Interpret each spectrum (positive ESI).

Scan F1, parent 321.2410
95.085 100 C7H11+
303.231 76 C20H31O2+ (loss of H2O)
81.070 70 C6H9+
275.237 46 C19H31O+ (loss of CH2O2)
133.101 44 C10H13+
135.117 44 C10H15+
121.101 42 C9H13+
147.117 41 C11H15+
69.070 41 C5H9+
161.132 38 C12H17+
109.101 36 C8H13+
107.085 35 C8H11+
123.080 33 C8H11O+
149.132 32 C11H17+
Annotation?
Composition C20H33O3+; not identified further. RT 7.7 min.

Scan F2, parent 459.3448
177.163 100 C13H21+
121.101 81 C9H13+
149.132 63 C11H17+
109.101 55 C8H13+
203.180 54 C15H23+
95.085 45 C7H11+
189.163 34 C14H21+
135.117 34 C10H15+
201.164 32 C15H21+
175.148 31 C13H19+
441.337 30 C29H45O3+ (loss of H2O)
233.154 27 C15H21O2+
163.148 25 C12H19+
187.148 25 C14H19+
Identity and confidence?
Ion C29H47O4+, likely [M+H]+ of C29H46O4; structure open. Likely class: Prenol lipids. RT 7.7 min.

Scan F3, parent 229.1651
115.087 100 C5H11N2O+
164.984 26
163.965 11
116.952 10
117.960 8
118.949 7
117.981 7
164.968 7
136.961 7
117.951 6
Best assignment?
Composition C10H21N4O2+; not identified further. RT 7.7 min.

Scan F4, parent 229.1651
115.087 100 C5H11N2O+
164.984 35
116.951 22
165.962 12
163.964 10
118.950 10
135.922 8
98.018 6
109.877 6
69.900 5
70.884 5
Identity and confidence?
Composition C10H21N4O2+; not identified further. RT 7.9 min.

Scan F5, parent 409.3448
95.085 100 C7H11+
409.346 100 precursor
109.101 92 C8H13+
201.163 79 C15H21+
121.101 76 C9H13+
175.148 73 C13H19+
189.164 60 C14H21+
62.982 60
119.086 57 C9H11+
107.085 51 C8H11+
81.070 50 C6H9+
215.179 49 C16H23+
147.117 48 C11H15+
135.117 42 C10H15+
What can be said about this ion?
Composition C29H45O+; not identified further. RT 7.7 min.

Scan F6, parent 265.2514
95.085 100 C7H11+
265.252 94 precursor
201.072 94
81.070 88 C6H9+
97.101 81 C7H13+
83.086 81 C6H11+
69.070 77 C5H9+
135.117 73 C10H15+
247.242 69 C18H31+ (loss of H2O)
109.101 69 C8H13+
121.101 63 C9H13+
149.132 46 C11H17+
57.070 39 C4H9+
111.117 36 C8H15+
Which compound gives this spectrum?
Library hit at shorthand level: FA 18:1 | C18H34O2 | [M+H-H2O]+. Compound class: fatty acid. RT 7.8 min.

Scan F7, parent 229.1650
115.087 100 C5H11N2O+
164.984 27
116.951 13
163.964 8
141.033 7
143.003 7
165.962 7
115.027 6
117.960 6
89.963 6
56.923 6
Identity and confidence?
Composition C10H21N4O2+; not identified further. RT 7.8 min.

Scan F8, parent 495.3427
495.346 100 precursor
423.288 27
395.292 22 C25H40NaO2+
492.160 4
397.198 3
142.126 3
Identity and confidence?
Composition C30H48NaO4+; not identified further. RT 7.9 min.
Candidates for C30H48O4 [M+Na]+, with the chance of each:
  C=C(C)C(O)C(O)CC(C)C1CCC2(C)C3C(O)CC4C(C)(C)C(=O)CCC45CC35CCC12C: 0.12
  not listed: 0.88

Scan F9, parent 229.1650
115.087 100 C5H11N2O+
164.984 19
163.964 8
116.951 8
125.047 5
102.935 5
50.022 3
Annotation?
Composition C10H21N4O2+; not identified further. RT 8.0 min.

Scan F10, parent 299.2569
141.127 100 C9H17O+
57.070 70 C4H9+
71.086 68 C5H11+
81.070 66 C6H9+
97.101 54 C7H13+
83.085 52 C6H11+
123.117 47 C9H15+
95.085 41 C7H11+
69.070 41 C5H9+
109.101 34 C8H13+
107.085 31 C8H11+
67.054 28 C5H7+
111.117 25 C8H15+
133.101 23 C10H13+
Identity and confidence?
Composition C18H35O3+; not identified further. Likely class: Fatty Acyls. RT 7.9 min.

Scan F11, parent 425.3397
205.159 100 C14H21O+
95.085 64 C7H11+
109.101 58 C8H13+
175.148 52 C13H19+
161.133 48 C12H17+
187.148 46 C14H19+
177.164 43 C13H21+
121.101 42 C9H13+
147.117 38 C11H15+
407.331 37 C29H43O+ (loss of H2O)
107.085 35 C8H11+
133.101 35 C10H13+
145.101 35 C11H13+
189.164 35 C14H21+
What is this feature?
Composition C29H45O2+; not identified further. RT 7.8 min.

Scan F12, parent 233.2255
121.101 100 C9H13+
233.226 84 precursor
135.117 65 C10H15+ (loss of C7H14)
95.086 60 C7H11+
81.070 56 C6H9+
107.085 36 C8H11+
67.054 32 C5H7+
152.070 27
149.132 26 C11H17+ (loss of C6H12)
93.070 25 C7H9+
109.101 25 C8H13+
57.070 18 C4H9+
79.054 17 C6H7+
123.117 15 C9H15+
Best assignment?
Composition C17H29+; not identified further. RT 7.8 min.

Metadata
Organism: Gorilla gorilla
Acquired on: Q Exactive
Material: feces
Method: LC-MS/MS, Q Exactive, DDA
Extract: 50% methanol
Study: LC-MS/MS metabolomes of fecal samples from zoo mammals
